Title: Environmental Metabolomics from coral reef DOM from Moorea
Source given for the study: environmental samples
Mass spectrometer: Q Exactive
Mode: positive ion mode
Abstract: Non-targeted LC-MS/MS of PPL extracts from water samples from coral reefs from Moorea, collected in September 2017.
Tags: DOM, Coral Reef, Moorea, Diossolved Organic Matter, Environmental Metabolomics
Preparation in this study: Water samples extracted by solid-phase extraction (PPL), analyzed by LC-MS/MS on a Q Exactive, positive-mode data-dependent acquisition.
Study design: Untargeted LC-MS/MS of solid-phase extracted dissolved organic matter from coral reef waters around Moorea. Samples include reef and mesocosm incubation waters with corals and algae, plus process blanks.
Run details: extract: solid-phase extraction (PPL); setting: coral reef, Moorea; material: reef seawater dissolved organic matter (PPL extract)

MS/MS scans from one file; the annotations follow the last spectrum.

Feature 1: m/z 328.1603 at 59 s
75.0444, 50 (C3H7O2+); 83.0494, 23 (C5H7O+); 85.0286, 50 (C4H5O2+); 87.0443, 29 (C4H7O2+); 97.0286, 100 (C5H5O2+); 99.0442, 8 (C5H7O2+); 101.0599, 9 (C5H9O2+); 111.0442, 31 (C6H7O2+); 115.0392, 53 (C5H7O3+); 129.0548, 28 (C6H9O3+); 133.0497, 20 (C5H9O4+); 139.0391, 5 (C7H7O3+); 147.0655, 14 (C6H11O4+); 159.0655, 11 (C7H11O4+); 169.0498, 47 (C8H9O4+); 187.0600, 4; 211.0608, 7 (C10H11O5+); 225.0762, 26 (C11H13O5+); 227.1027, 5; 243.0867, 16 (C11H15O6+); 261.0975, 5 (C11H17O7+); 279.1077, 5 (C11H19O8+)
Feature 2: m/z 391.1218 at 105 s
149.0237, 36 (C8H5O3+); 167.0341, 3 (C8H7O4+); 185.0790, 1 (C7H14NaO4+); 201.0730, 2 (C7H14NaO5+); 229.0685, 1; 245.0630, 1; 359.0952, 8 (C13H20NaO10+); 359.1340, 1; 391.1210, 100 (C14H24NaO11+ precursor)
Feature 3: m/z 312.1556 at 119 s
88.0395, 3; 96.0445, 9 (C5H6NO+); 116.0708, 22 (C5H10NO2+); 127.0393, 3; 144.0660, 10 (C6H10NO3+); 180.0887, 3; 194.0814, 100 (C10H12NO3+); 211.1081, 90 (C10H15N2O3+); 217.1196, 5; 245.1026, 4; 294.1446, 6 (C14H20N3O4+); 312.1514, 5
Feature 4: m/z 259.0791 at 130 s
93.0699, 2 (C7H9+); 102.0554, 1; 111.0444, 3 (C6H7O2+); 113.0596, 2 (C6H9O2+); 125.0597, 2 (C7H9O2+); 129.0186, 16 (C5H5O4+); 129.0547, 2 (C6H9O3+); 130.0863, 12; 139.0757, 1 (C8H11O2+); 147.0661, 2 (C6H11O4+); 149.0600, 1; 185.0937, 2; 199.1120, 2; 210.0777, 2; 217.9314, 2; 227.0538, 2 (C8H12NaO6+); 240.2806, 1; 240.7620, 1; 241.0875, 1; 241.1230, 1; 259.0792, 100 (C9H16NaO7+ precursor)
Feature 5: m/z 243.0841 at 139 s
113.0210, 54 (C3H6NaO3+); 121.0261, 100 (C5H6NaO2+); 211.0583, 37 (C8H12NaO5+); 243.0841, 69 (C9H16NaO6+ precursor)
Feature 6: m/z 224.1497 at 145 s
75.0444, 28 (C3H7O2+); 83.0493, 12 (C5H7O+); 85.0286, 72 (C4H5O2+); 87.0445, 10 (C4H7O2+); 99.0442, 100 (C5H7O2+); 101.0598, 5 (C5H9O2+); 103.0754, 4 (C5H11O2+); 111.0442, 26 (C6H7O2+); 115.0756, 8 (C6H11O2+); 125.0599, 6 (C7H9O2+); 127.0390, 4; 131.0705, 5 (C6H11O3+); 141.9589, 5; 143.0704, 33 (C7H11O3+); 155.9750, 5; 157.0501, 8; 157.0862, 6 (C8H13O3+); 159.9698, 5; 175.0970, 11 (C8H15O4+); 177.9569, 5; 200.9727, 5; 206.1185, 4
Feature 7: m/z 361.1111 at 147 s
128.0717, 1; 129.0183, 8 (C5H5O4+); 185.0809, 4 (C9H13O4+); 201.0744, 1; 270.0711, 7; 271.0791, 2 (C10H16NaO7+); 285.0950, 1; 287.0739, 11 (C10H16NaO8+); 297.1440, 2; 329.0845, 42 (C12H18NaO9+); 361.1103, 100 (C13H22NaO10+ precursor)
Feature 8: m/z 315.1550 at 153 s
80.0496, 11 (C5H6N+); 90.0551, 29 (C3H8NO2+); 107.0493, 20 (C7H7O+); 124.0757, 13 (C7H10NO+); 135.0440, 6 (C8H7O2+); 140.0708, 25 (C7H10NO2+); 141.0550, 5 (C7H9O3+); 142.0864, 6 (C7H12NO2+); 149.0600, 6 (C9H9O2+); 152.0707, 40 (C8H10NO2+); 153.0549, 4 (C8H9O3+); 166.0864, 27 (C9H12NO2+); 167.0704, 96 (C9H11O3+); 182.0810, 11 (C9H12NO3+); 184.0977, 21 (C9H14NO3+); 193.0972, 10 (C10H13N2O2+); 194.0811, 4 (C10H12NO3+); 211.1083, 12 (C10H15N2O3+); 224.0912, 25 (C11H14NO4+); 226.1079, 18 (C11H16NO4+); 283.1281, 6; 315.1544, 100 (C14H23N2O6+ precursor)
Feature 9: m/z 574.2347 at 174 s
83.0493, 49 (C5H7O+); 85.0286, 34 (C4H5O2+); 111.0441, 70 (C6H7O2+); 113.0235, 19 (C5H5O3+); 117.0546, 7 (C5H9O3+); 127.0391, 7 (C6H7O3+); 129.0548, 30 (C6H9O3+); 131.0339, 15 (C5H7O4+); 155.0341, 68 (C7H7O4+); 171.0653, 59 (C8H11O4+); 173.0447, 51 (C7H9O5+); 189.0760, 100 (C8H13O5+); 191.0553, 8 (C7H11O6+); 301.0906, 6; 347.1332, 7 (C15H23O9+); 348.1344, 8
Feature 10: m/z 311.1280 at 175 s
95.0861, 3; 119.0859, 4 (C9H11+); 121.1012, 4 (C9H13+); 125.0600, 3; 133.1016, 3; 145.1017, 3; 149.0595, 4; 159.1173, 4 (C12H15+); 175.1130, 3; 191.1069, 4 (C12H15O2+); 201.0917, 4 (C13H13O2+); 205.1224, 5; 233.1177, 3; 265.1222, 6 (C18H17O2+); 275.1391, 20; 279.1314, 5; 283.1331, 100 (C18H19O3+); 293.1171, 7 (C19H17O3+); 293.1494, 19; 294.1336, 3; 301.1441, 55; 311.1269, 89 (C19H19O4+ precursor)
Feature 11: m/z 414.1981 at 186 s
75.0443, 6 (C3H7O2+); 83.0492, 10 (C5H7O+); 85.0285, 13 (C4H5O2+); 87.0442, 9 (C4H7O2+); 99.0443, 20 (C5H7O2+); 101.0598, 6 (C5H9O2+); 111.0442, 23 (C6H7O2+); 113.0234, 11 (C5H5O3+); 125.0596, 11 (C7H9O2+); 127.0390, 23 (C6H7O3+); 129.0546, 7 (C6H9O3+); 131.0337, 9 (C5H7O4+); 141.0545, 9 (C7H9O3+); 143.0708, 8 (C7H11O3+); 145.0498, 12 (C6H9O4+); 155.0340, 100 (C7H7O4+); 169.0497, 65 (C8H9O4+); 173.0447, 37 (C7H9O5+); 187.0605, 27 (C8H11O5+); 201.0752, 7 (C9H13O5+); 205.0709, 11 (C8H13O6+); 217.1073, 7 (C10H17O5+)
Feature 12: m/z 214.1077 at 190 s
82.0654, 11 (C5H8N+); 83.0494, 29 (C5H7O+); 95.0492, 8 (C6H7O+); 98.0602, 28 (C5H8NO+); 110.0602, 100 (C6H8NO+); 110.0966, 24 (C7H12N+); 111.0442, 32 (C6H7O2+); 114.0550, 5 (C5H8NO2+); 122.0603, 16 (C7H8NO+); 124.0759, 10 (C7H10NO+); 125.0601, 9 (C7H9O2+); 126.0551, 76 (C6H8NO2+); 128.0707, 24 (C6H10NO2+); 140.0707, 25 (C7H10NO2+); 141.0006, 47; 143.0704, 23 (C7H11O3+); 149.9408, 6; 154.0866, 8 (C8H12NO2+); 158.0270, 24; 164.0708, 33 (C9H10NO2+); 182.0831, 25; 214.1084, 25 (C10H16NO4+ precursor)

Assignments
1 (328.1603): Likely formula C12H22O9 ([M+NH4]+, ion C12H26NO9+). Class: Organooxygen compounds.
2 (391.1218): Likely formula C14H24O11 ([M+Na]+, ion C14H24NaO11+). Class: Organooxygen compounds. Another ion of the same compound would help confirm this. Confidence 0.92.
3 (312.1556): Tentative composition C14H22N3O5+.
4 (259.0791): Composition C9H16NaO7+; not identified further. Another ion of the same compound would help confirm this.
5 (243.0841): Likely formula C9H16O6 ([M+Na]+, ion C9H16NaO6+). Confidence 0.91.
6 (224.1497): Likely formula C9H18O5 ([M+NH4]+, ion C9H22NO5+). Class: Organooxygen compounds.
7 (361.1111): Likely formula C13H22O10 ([M+Na]+, ion C13H22NaO10+). Class: Organooxygen compounds. Another ion of the same compound would help confirm this. Confidence 0.91.
8 (315.1550): Composition C14H23N2O6+; not identified further. Confidence 0.99.
9 (574.2347): Likely formula C22H36O16 ([M+NH4]+, ion C22H40NO16+). Class: Organooxygen compounds. Confidence 0.99.
10 (311.1280): Composition C19H19O4+; not identified further. Confidence 0.98.
11 (414.1981): Likely formula C16H28O11 ([M+NH4]+, ion C16H32NO11+). Class: Organooxygen compounds. Confidence 0.93.
12 (214.1077): Composition C10H16NO4+; not identified further.
